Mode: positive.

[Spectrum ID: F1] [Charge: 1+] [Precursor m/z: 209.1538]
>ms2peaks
79.0545 ... 0.19 <C6H7+>
81.0702 ... 0.29 <C6H9+>
91.0544 ... 0.29 <C7H7+>
93.0701 ... 0.32 <C7H9+>
95.0857 ... 0.19 <C7H11+>
97.0650 ... 0.42 <C6H9O+>
105.0701 ... 0.22 <C8H9+>
107.0857 ... 0.62 <C8H11+>
109.0650 ... 0.16 <C7H9O+>
111.0806 ... 0.18 <C7H11O+ loss of C6H10O>
121.1013 ... 0.29 <C9H13+ loss of C4H8O2>
125.0964 ... 0.30 <C8H13O+ loss of C5H8O>
131.0857 ... 0.42 <C10H11+ loss of C3H10O2>
133.1014 ... 1.00 <C10H13+ loss of C3H8O2>
135.0807 ... 0.28 <C9H11O+ loss of C4H10O>
149.0964 ... 0.45 <C10H13O+ loss of C3H8O>
149.1328 ... 0.29 <C11H17+ loss of C2H4O2>
163.1484 ... 0.16 <C12H19+ loss of CH2O2>
173.1328 ... 0.76 <C13H17+ loss of 2 H2O>
177.0912 ... 0.25
191.1433 ... 0.34 <C13H19O+ loss of H2O>
209.1539 ... 0.83 <C13H21O2+ (precursor)>
Assignment: The ion is C13H21O2+. Possibly formed in the source. Confidence 1.00. Elutes at 493 s.

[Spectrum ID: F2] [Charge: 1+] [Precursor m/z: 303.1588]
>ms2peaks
87.0443 ... 0.29 <C4H7O2+>
93.0702 ... 0.12 <C7H9+>
95.0858 ... 0.11 <C7H11+>
107.0857 ... 0.15 <C8H11+>
115.0393 ... 0.43 <C5H7O3+>
135.1170 ... 0.27 <C10H15+>
153.1277 ... 0.39 <C10H17O+>
157.1018 ... 0.14 <C12H13+>
171.1172 ... 0.12 <C13H15+>
171.1385 ... 0.12 <C10H19O2+>
173.0967 ... 0.12 <C12H13O+>
183.1170 ... 0.12 <C14H15+>
197.1325 ... 0.13 <C15H17+>
215.1071 ... 0.12 <C14H15O2+ loss of C4H8O2>
225.1287 ... 0.13
243.1374 ... 0.25 <C16H19O2+ loss of C2H4O2>
245.1176 ... 0.14 <C15H17O3+ loss of C3H6O>
257.1541 ... 0.26 <C17H21O2+ loss of CH2O2>
271.1418 ... 0.13
285.1487 ... 0.33 <C18H21O3+ loss of H2O>
285.1846 ... 0.16
303.1587 ... 1.00 <C18H23O4+ (precursor)>
Assignment: The ion is C18H23O4+. Confidence 0.97. Elutes at 490 s.

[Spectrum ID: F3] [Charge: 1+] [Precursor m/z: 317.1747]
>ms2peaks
99.0441 ... 0.22 <C5H7O2+>
133.1010 ... 0.16 <C10H13+>
157.1016 ... 0.21 <C12H13+>
171.1171 ... 0.16 <C13H15+>
173.0962 ... 0.15 <C12H13O+>
179.0706 ... 0.35 <C10H11O3+>
183.1167 ... 0.15 <C14H15+>
197.1329 ... 0.25 <C15H17+>
211.1477 ... 0.16 <C16H19+>
215.1432 ... 0.15 <C15H19O+>
225.1124 ... 0.26 <C12H17O4+ loss of C7H8>
239.1447 ... 0.18
243.1377 ... 0.16 <C16H19O2+ loss of C3H6O2>
253.1058 ... 0.39
253.1586 ... 0.18 <C18H21O+ loss of CH2O2 + H2O>
257.1204 ... 0.15
257.1537 ... 0.19 <C17H21O2+ loss of C2H4O2>
271.1693 ... 0.33 <C18H23O2+ loss of CH2O2>
285.1486 ... 0.16 <C18H21O3+ loss of CH4O>
299.1281 ... 0.16
299.1638 ... 0.40 <C19H23O3+ loss of H2O>
317.1749 ... 1.00 <C19H25O4+ (precursor)>
Assignment: The ion is C19H25O4+. Confidence 1.00. Elutes at 488 s.

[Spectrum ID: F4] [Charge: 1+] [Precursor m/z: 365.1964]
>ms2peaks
81.0703 ... 0.18 <C6H9+>
95.0857 ... 0.18 <C7H11+>
107.0857 ... 0.19 <C8H11+>
125.0601 ... 0.19 <C7H9O2+>
133.1012 ... 0.21 <C10H13+>
139.0755 ... 0.20 <C8H11O2+>
147.1171 ... 0.23 <C11H15+>
171.1170 ... 0.19 <C13H15+>
217.1232 ... 0.27 <C14H17O2+>
245.1175 ... 0.19 <C15H17O3+>
255.1746 ... 0.18 <C18H23O+>
273.1849 ... 0.37 <C18H25O2+ loss of C2H4O4>
283.1694 ... 0.27 <C19H23O2+ loss of CH6O4>
287.1641 ... 0.23 <C18H23O3+ loss of C2H6O3>
291.1956 ... 0.31 <C18H27O3+ loss of C2H2O3>
301.1798 ... 0.52 <C19H25O3+ loss of CH2O2 + H2O>
315.1588 ... 0.18 <C19H23O4+ loss of CH6O2>
319.1906 ... 0.34 <C19H27O4+ loss of CH2O2>
329.1746 ... 0.22 <C20H25O4+ loss of 2 H2O>
333.1710 ... 0.18 <C19H25O5+ loss of CH4O>
347.1862 ... 1.00 <C20H27O5+ loss of H2O>
365.1961 ... 0.55 <C20H29O6+ (precursor)>
Assignment: The ion is C20H29O6+. This ion alone may not settle the call. Confidence 0.98. Elutes at 487 s.

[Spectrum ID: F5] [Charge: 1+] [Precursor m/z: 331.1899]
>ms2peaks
81.0702 ... 0.07 <C6H9+>
109.0649 ... 0.07 <C7H9O+>
119.0858 ... 0.08 <C9H11+>
121.1013 ... 0.08 <C9H13+>
133.1013 ... 0.07 <C10H13+>
171.1169 ... 0.07 <C13H15+>
173.0965 ... 0.07 <C12H13O+>
177.0898 ... 0.08
197.1328 ... 0.08 <C15H17+>
203.1074 ... 0.15 <C13H15O2+>
211.1128 ... 0.08 <C15H15O+>
225.1289 ... 0.07
253.1227 ... 0.09 <C17H17O2+ loss of C3H10O2>
267.1745 ... 0.07 <C19H23O+ loss of CH2O2 + H2O>
271.1335 ... 0.08 <C17H19O3+ loss of C3H8O>
271.1684 ... 0.08
285.1484 ... 0.10 <C18H21O3+ loss of C2H6O>
285.1846 ... 0.14 <C19H25O2+ loss of CH2O2>
295.2263 ... 0.09
313.1430 ... 0.11
313.1796 ... 0.22 <C20H25O3+ loss of H2O>
331.1895 ... 1.00 <C20H27O4+ (precursor)>
Assignment: The ion is C20H27O4+. Confidence 1.00. Elutes at 487 s.

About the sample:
Source given for the study: environmental samples
Acquired on: Q-Exactive
Preparation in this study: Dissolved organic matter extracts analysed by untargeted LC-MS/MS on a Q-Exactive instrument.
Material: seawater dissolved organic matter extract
Method: Q-Exactive LC-MS/MS
Title: DOM Scripps Pier - 02162016
Tags: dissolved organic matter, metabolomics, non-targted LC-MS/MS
